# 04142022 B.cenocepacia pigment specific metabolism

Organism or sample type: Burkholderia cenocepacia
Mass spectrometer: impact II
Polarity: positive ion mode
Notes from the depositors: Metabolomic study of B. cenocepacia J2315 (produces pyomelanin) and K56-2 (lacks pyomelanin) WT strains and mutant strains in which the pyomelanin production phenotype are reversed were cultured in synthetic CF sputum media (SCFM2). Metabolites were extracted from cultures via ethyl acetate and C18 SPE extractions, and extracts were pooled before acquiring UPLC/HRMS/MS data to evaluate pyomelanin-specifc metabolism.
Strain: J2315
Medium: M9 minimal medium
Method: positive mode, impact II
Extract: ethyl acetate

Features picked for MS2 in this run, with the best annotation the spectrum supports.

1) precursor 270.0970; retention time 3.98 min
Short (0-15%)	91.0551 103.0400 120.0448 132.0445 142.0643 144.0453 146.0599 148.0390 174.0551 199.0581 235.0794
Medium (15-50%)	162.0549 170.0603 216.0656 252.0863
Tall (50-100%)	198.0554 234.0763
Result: C12H16NO6+; most likely C12H15NO6 as [M+H]+. No structure assigned.
Structure candidates for C12H15NO6 [M+H]+, most likely first: 0.48 2-(2,3,4,5-tetrahydroxypent-1-enylamino)benzoic acid, O=C(O)c1ccccc1NC=C(O)C(O)C(O)CO; 0.13 2-[(2,3,4-trihydroxyoxolan-2-yl)methylamino]benzoic acid, O=C(O)c1ccccc1NCC1(O)OCC(O)C1O; 0.06 Nc1c(C(=O)O)cccc1C1OC(CO)C(O)C1O; 0.04 O=C(O)c1ccccc1NC1OC(CO)C(O)C1O; 0.04 2-[(3,4,5-trihydroxyoxan-2-yl)amino]benzoic acid, O=C(O)c1ccccc1NC1OCC(O)C(O)C1O; 0.25 none of these
Annotated peaks: m/z 91.0551 C7H7+ loss of C5H9NO6; m/z 103.0400 C4H7O3+ loss of C8H9NO3; m/z 120.0448 C7H6NO+ loss of C5H10O5; m/z 132.0445 C8H6NO+ loss of C4H10O5; m/z 144.0453 C9H6NO+ loss of C3H10O5; m/z 146.0599 C9H8NO+ loss of C3H8O5; m/z 148.0390 C8H6NO2+ loss of C4H10O4; m/z 162.0549 C9H8NO2+ loss of C3H8O4; m/z 170.0603 C11H8NO+ loss of CH8O5; m/z 174.0551 C10H8NO2+ loss of C2H8O4; m/z 198.0554 C12H8NO2+ loss of H8O4; m/z 216.0656 C12H10NO3+ loss of 3 H2O; m/z 234.0763 C12H12NO4+ loss of 2 H2O; m/z 252.0863 C12H14NO5+ loss of H2O

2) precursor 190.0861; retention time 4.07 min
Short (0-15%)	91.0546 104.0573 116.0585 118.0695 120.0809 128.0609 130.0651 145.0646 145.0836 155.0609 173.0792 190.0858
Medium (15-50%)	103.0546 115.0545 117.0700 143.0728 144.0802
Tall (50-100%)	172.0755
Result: C11H12NO2+; most likely C11H11NO2 as [M+H]+. No structure assigned.
Structure candidates for C11H11NO2 [M+H]+, most likely first: 0.15 3-(2-phenylethenylamino)prop-2-enoic acid, O=C(O)C=CNC=Cc1ccccc1; 0.85 none of these
Annotated peaks: m/z 91.0546 C7H7+ loss of C4H5NO2; m/z 103.0546 C8H7+ loss of C3H5NO2; m/z 115.0545 C9H7+ loss of C2H5NO2; m/z 117.0700 C9H9+ loss of C2H3NO2; m/z 120.0809 C8H10N+ loss of C3H2O2; m/z 130.0651 C9H8N+ loss of C2H4O2; m/z 143.0728 C10H9N+•; m/z 144.0802 C10H10N+ loss of CH2O2; m/z 145.0646 C10H9O+ loss of CH3NO; m/z 172.0755 C11H10NO+ loss of H2O; m/z 190.0858 C11H12NO2+ precursor

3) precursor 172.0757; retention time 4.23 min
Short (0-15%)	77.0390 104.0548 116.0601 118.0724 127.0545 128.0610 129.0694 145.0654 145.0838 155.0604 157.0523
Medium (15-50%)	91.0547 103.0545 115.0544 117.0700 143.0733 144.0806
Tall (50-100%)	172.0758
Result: The ion is C11H10NO+.
Annotated peaks: m/z 77.0390 C6H5+ loss of C5H5NO; m/z 91.0547 C7H7+ loss of C4H3NO; m/z 103.0545 C8H7+ loss of C3H3NO; m/z 115.0544 C9H7+ loss of C2H3NO; m/z 117.0700 C9H9+ loss of C2HNO; m/z 127.0545 C10H7+ loss of CH3NO; m/z 129.0694 C10H9+ loss of HNCO; m/z 143.0733 C10H9N+•; m/z 144.0806 C10H10N+ loss of CO; m/z 145.0654 C10H9O+ loss of HCN; m/z 157.0523 C10H7NO+•; m/z 172.0758 C11H10NO+ precursor

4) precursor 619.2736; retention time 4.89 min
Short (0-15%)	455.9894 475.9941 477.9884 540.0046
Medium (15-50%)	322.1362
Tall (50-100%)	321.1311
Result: The ion is C30H44NaO12+.
Annotated peaks: m/z 321.1311 C15H22NaO6+

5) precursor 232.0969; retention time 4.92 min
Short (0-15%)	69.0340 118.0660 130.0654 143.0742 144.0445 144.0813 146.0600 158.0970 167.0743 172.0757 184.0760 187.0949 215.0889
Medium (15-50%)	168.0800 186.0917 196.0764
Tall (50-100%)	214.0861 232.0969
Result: C13H14NO3+; most likely C13H13NO3 as [M+H]+. No structure assigned.
Annotated peaks: m/z 69.0340 C4H5O+ loss of C9H9NO2; m/z 118.0660 C8H8N+ loss of C5H6O3; m/z 130.0654 C9H8N+ loss of C4H6O3; m/z 143.0742 C10H9N+•; m/z 144.0445 C9H6NO+ loss of C4H8O2; m/z 144.0813 C10H10N+ loss of C3H4O3; m/z 146.0600 C9H8NO+ loss of C4H6O2; m/z 158.0970 C11H12N+ loss of C2H2O3; m/z 167.0743 C12H9N+•; m/z 172.0757 C11H10NO+ loss of C2H4O2; m/z 184.0760 C12H10NO+ loss of CH4O2; m/z 186.0917 C12H12NO+ loss of CH2O2; m/z 196.0764 C13H10NO+ loss of 2 H2O; m/z 214.0861 C13H12NO2+ loss of H2O; m/z 232.0969 C13H14NO3+ precursor

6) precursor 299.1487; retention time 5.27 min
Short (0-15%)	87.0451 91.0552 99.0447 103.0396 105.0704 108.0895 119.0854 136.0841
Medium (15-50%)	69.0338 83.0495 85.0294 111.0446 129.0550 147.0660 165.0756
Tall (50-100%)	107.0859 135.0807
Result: C15H23O6+; most likely C15H22O6 as [M+H]+. No structure assigned.
Structure candidates for C15H22O6 [M+H]+, most likely first: 0.14 Cc1ccc(C2OCC(O)C(C(O)C(O)CO)O2)cc1C; 0.11 Cc1ccc(C2OC(CO)C(O)C(C(O)CO)O2)cc1C; 0.05 Cc1ccc(C2OCC(O)C(C(O)C(O)CO)O2)c(C)c1; 0.70 none of these
Annotated peaks: m/z 69.0338 C4H5O+; m/z 83.0495 C5H7O+; m/z 85.0294 C4H5O2+; m/z 87.0451 C4H7O2+; m/z 91.0552 C7H7+; m/z 99.0447 C5H7O2+; m/z 103.0396 C4H7O3+ loss of C11H16O3; m/z 105.0704 C8H9+ loss of C7H14O6; m/z 107.0859 C8H11+ loss of C7H12O6; m/z 111.0446 C6H7O2+ loss of C9H16O4; m/z 119.0854 C9H11+ loss of C6H12O6; m/z 129.0550 C6H9O3+ loss of C9H14O3; m/z 135.0807 C9H11O+ loss of C6H12O5; m/z 147.0660 C6H11O4+ loss of C9H12O2; m/z 165.0756 C6H13O5+ loss of C9H10O

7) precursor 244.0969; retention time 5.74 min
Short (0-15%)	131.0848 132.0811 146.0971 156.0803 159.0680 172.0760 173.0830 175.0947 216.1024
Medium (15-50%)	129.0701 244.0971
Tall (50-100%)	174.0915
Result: The ion is C14H14NO3+.
Annotated peaks: m/z 129.0701 C10H9+ loss of C4H5NO3; m/z 131.0848 C10H11+ loss of C4H3NO3; m/z 132.0811 C9H10N+ loss of C5H4O3; m/z 172.0760 C11H10NO+ loss of C3H4O2; m/z 174.0915 C11H12NO+ loss of C3H2O2; m/z 216.1024 C13H14NO2+ loss of CO; m/z 244.0971 C14H14NO3+ precursor

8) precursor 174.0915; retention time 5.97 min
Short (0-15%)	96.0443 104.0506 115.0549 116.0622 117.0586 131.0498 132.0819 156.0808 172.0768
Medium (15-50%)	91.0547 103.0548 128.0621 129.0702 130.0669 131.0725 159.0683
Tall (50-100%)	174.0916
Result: The ion is C11H12NO+.
Annotated peaks: m/z 91.0547 C7H7+ loss of C4H5NO; m/z 96.0443 C5H6NO+ loss of C6H6; m/z 103.0548 C8H7+ loss of C3H5NO; m/z 104.0506 C7H6N+ loss of C4H6O; m/z 115.0549 C9H7+ loss of C2H5NO; m/z 116.0622 C9H8+•; m/z 128.0621 C10H8+•; m/z 129.0702 C10H9+ loss of CH3NO; m/z 131.0498 C9H7O+ loss of C2H5N; m/z 131.0725 C9H9N+•; m/z 132.0819 C9H10N+ loss of C2H2O; m/z 156.0808 C11H10N+ loss of H2O; m/z 159.0683 C10H9NO+•; m/z 174.0916 C11H12NO+ precursor

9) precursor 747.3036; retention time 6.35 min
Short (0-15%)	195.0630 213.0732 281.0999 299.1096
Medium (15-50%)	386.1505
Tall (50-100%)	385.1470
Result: The ion is C32H52NaO18+.
Annotated peaks: m/z 195.0630 C8H12NaO4+; m/z 213.0732 C8H14NaO5+; m/z 281.0999 C12H18NaO6+; m/z 299.1096 C12H20NaO7+; m/z 385.1470 C16H26NaO9+

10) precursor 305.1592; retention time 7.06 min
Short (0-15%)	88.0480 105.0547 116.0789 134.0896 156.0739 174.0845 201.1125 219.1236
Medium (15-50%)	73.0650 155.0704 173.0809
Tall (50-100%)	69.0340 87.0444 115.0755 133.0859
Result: The ion is C14H25O7+.
Annotated peaks: m/z 69.0340 C4H5O+; m/z 73.0650 C4H9O+; m/z 87.0444 C4H7O2+; m/z 115.0755 C6H11O2+ loss of C8H14O5; m/z 133.0859 C6H13O3+ loss of C8H12O4; m/z 155.0704 C8H11O3+ loss of C6H14O4; m/z 173.0809 C8H13O4+ loss of C6H12O3; m/z 201.1125 C10H17O4+ loss of C4H8O3; m/z 219.1236 C10H19O5+ loss of C4H6O2

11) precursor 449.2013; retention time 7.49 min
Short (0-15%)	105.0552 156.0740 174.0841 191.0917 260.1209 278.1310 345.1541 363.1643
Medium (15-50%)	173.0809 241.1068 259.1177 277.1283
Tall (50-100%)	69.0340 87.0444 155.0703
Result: The ion is C20H33O11+. Likely class: Carboxylic acids and derivatives.
Annotated peaks: m/z 69.0340 C4H5O+; m/z 87.0444 C4H7O2+; m/z 105.0552 C4H9O3+; m/z 155.0703 C8H11O3+; m/z 173.0809 C8H13O4+; m/z 191.0917 C8H15O5+; m/z 241.1068 C12H17O5+; m/z 259.1177 C12H19O6+ loss of C8H14O5; m/z 277.1283 C12H21O7+ loss of C8H12O4; m/z 345.1541 C16H25O8+ loss of C4H8O3; m/z 363.1643 C16H27O9+ loss of C4H6O2

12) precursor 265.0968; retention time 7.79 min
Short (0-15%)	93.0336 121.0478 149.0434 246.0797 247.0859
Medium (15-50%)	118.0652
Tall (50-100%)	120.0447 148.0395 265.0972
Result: C16H13N2O2+; most likely C16H12N2O2 as [M+H]+. No structure assigned.
Structure candidates for C16H12N2O2 [M+H]+, most likely first: 0.45 O=C1Nc2ccccc2C(=O)N2c3ccccc3CC12; 0.04 2-hydroxy-2-(1H-indol-3-yl)-1H-indol-3-one, O=C1c2ccccc2NC1(O)c1c[nH]c2ccccc12; 0.51 none of these
Annotated peaks: m/z 93.0336 C6H5O+ loss of C10H8N2O; m/z 118.0652 C8H8N+ loss of C8H5NO2; m/z 120.0447 C7H6NO+ loss of C9H7NO; m/z 148.0395 C8H6NO2+ loss of C8H7N; m/z 265.0972 C16H13N2O2+ precursor

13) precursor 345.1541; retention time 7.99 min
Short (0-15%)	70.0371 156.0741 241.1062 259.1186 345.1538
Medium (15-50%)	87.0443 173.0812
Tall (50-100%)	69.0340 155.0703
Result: The ion is C16H25O8+.
Annotated peaks: m/z 69.0340 C4H5O+; m/z 87.0443 C4H7O2+; m/z 155.0703 C8H11O3+ loss of C8H14O5; m/z 173.0812 C8H13O4+ loss of C8H12O4; m/z 259.1186 C12H19O6+ loss of C4H6O2; m/z 345.1538 C16H25O8+ precursor

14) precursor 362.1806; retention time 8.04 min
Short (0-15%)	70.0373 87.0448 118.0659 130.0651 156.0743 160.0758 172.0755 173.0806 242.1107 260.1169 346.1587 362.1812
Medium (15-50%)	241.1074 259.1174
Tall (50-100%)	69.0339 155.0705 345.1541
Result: The ion is C16H28NO8+.
Annotated peaks: m/z 69.0339 C4H5O+; m/z 87.0448 C4H7O2+; m/z 155.0705 C8H11O3+; m/z 172.0755 C11H10NO+ loss of C5H18O7; m/z 173.0806 C8H13O4+ loss of C8H15NO4; m/z 241.1074 C12H17O5+ loss of C4H11NO3; m/z 259.1174 C12H19O6+ loss of C4H9NO2; m/z 345.1541 C16H25O8+ loss of NH3; m/z 362.1812 C16H28NO8+ precursor

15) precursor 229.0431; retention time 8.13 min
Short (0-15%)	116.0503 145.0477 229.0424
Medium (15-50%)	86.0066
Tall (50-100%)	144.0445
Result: C12H9N2OS+; most likely C12H8N2OS as [M+H]+. No structure assigned. Likely class: Indoles and derivatives.
Structure candidates for C12H8N2OS [M+H]+, most likely first: 0.30 Indothiazinone, O=C(c1nccs1)c1c[nH]c2ccccc12; 0.06 O=C(c1cncs1)c1c[nH]c2ccccc12 (in silico); 0.64 none of these
Annotated peaks: m/z 86.0066 C3H4NS+ loss of C9H5NO; m/z 116.0503 C8H6N+ loss of C4H3NOS; m/z 144.0445 C9H6NO+ loss of C3H3NS; m/z 229.0424 C12H9N2OS+ precursor

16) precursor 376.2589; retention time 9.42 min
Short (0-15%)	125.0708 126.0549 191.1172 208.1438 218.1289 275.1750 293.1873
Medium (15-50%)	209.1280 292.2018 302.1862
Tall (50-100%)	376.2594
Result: The ion is C21H34N3O3+. Likely class: Benzene and substituted derivatives.
Annotated peaks: m/z 125.0708 C6H9N2O+; m/z 126.0549 C6H8NO2+; m/z 209.1280 C11H17N2O2+ loss of C10H17NO; m/z 218.1289 C12H16N3O+ loss of C9H18O2; m/z 275.1750 C16H23N2O2+ loss of C5H11NO; m/z 292.2018 C16H26N3O2+ loss of C5H8O; m/z 293.1873 C16H25N2O3+ loss of C5H9N; m/z 302.1862 C17H24N3O2+ loss of C4H10O; m/z 376.2594 C21H34N3O3+ precursor

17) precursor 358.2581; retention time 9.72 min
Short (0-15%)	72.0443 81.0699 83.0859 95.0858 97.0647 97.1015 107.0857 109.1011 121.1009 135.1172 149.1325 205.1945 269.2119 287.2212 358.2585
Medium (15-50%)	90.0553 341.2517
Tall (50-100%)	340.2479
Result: C19H36NO5+; most likely C19H35NO5 as [M+H]+. No structure assigned.
Structure candidates for C19H35NO5 [M+H]+, most likely first: 0.17 O=C(O)CCCCCCCCCCCCCCC(=O)NCCC(=O)O (in silico); 0.83 none of these
Annotated peaks: m/z 72.0443 C3H6NO+; m/z 81.0699 C6H9+; m/z 83.0859 C6H11+; m/z 90.0553 C3H8NO2+; m/z 95.0858 C7H11+; m/z 97.0647 C6H9O+; m/z 97.1015 C7H13+; m/z 107.0857 C8H11+; m/z 109.1011 C8H13+; m/z 121.1009 C9H13+; m/z 135.1172 C10H15+; m/z 149.1325 C11H17+; m/z 205.1945 C15H25+ loss of C4H11NO5; m/z 269.2119 C16H29O3+ loss of C3H7NO2; m/z 287.2212 C16H31O4+ loss of C3H5NO; m/z 340.2479 C19H34NO4+ loss of H2O; m/z 358.2585 C19H36NO5+ precursor

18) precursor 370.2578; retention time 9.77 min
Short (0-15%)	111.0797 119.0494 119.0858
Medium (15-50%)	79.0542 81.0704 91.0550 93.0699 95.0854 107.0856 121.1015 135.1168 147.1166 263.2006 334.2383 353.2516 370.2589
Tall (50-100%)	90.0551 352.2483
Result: The ion is C20H36NO5+.
Annotated peaks: m/z 79.0542 C6H7+; m/z 81.0704 C6H9+; m/z 90.0551 C3H8NO2+; m/z 91.0550 C7H7+; m/z 93.0699 C7H9+; m/z 95.0854 C7H11+; m/z 107.0856 C8H11+; m/z 119.0494 C8H7O+; m/z 119.0858 C9H11+; m/z 121.1015 C9H13+; m/z 135.1168 C10H15+; m/z 147.1166 C11H15+; m/z 263.2006 C17H27O2+ loss of C3H9NO3; m/z 334.2383 C20H32NO3+ loss of 2 H2O; m/z 352.2483 C20H34NO4+ loss of H2O; m/z 370.2589 C20H36NO5+ precursor

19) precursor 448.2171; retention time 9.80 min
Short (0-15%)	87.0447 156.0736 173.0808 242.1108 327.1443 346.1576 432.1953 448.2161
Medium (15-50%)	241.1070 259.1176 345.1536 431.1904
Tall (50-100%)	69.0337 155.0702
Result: The ion is C20H34NO10+.
Annotated peaks: m/z 69.0337 C4H5O+; m/z 87.0447 C4H7O2+; m/z 155.0702 C8H11O3+; m/z 173.0808 C8H13O4+; m/z 241.1070 C12H17O5+; m/z 259.1176 C12H19O6+ loss of C8H15NO4; m/z 327.1443 C16H23O7+ loss of C4H11NO3; m/z 345.1536 C16H25O8+ loss of C4H9NO2; m/z 431.1904 C20H31O10+ loss of NH3; m/z 448.2161 C20H34NO10+ precursor

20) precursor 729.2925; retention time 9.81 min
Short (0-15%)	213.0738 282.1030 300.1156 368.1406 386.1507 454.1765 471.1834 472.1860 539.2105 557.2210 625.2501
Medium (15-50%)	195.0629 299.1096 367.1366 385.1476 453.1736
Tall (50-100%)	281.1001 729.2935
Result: C32H50NaO17+; most likely C32H50O17 as [M+Na]+. No structure assigned. Likely class: Carboxylic acids and derivatives.
Structure candidates for C32H50O17 [M+Na]+, most likely first: 0.23 CC(O)CC(=O)OC(C)CC(=O)OC(C)CC(=O)OC(C)CC(=O)OC(C)CC(=O)OC(C)CC(=O)OC(C)CC(=O)OC(C)CC(=O)O (in silico); 0.77 none of these
Annotated peaks: m/z 195.0629 C8H12NaO4+; m/z 213.0738 C8H14NaO5+; m/z 281.1001 C12H18NaO6+; m/z 299.1096 C12H20NaO7+; m/z 367.1366 C16H24NaO8+; m/z 385.1476 C16H26NaO9+; m/z 453.1736 C20H30NaO10+; m/z 471.1834 C20H32NaO11+; m/z 539.2105 C24H36NaO12+ loss of C8H14O5; m/z 557.2210 C24H38NaO13+ loss of C8H12O4; m/z 729.2935 C32H50NaO17+ precursor
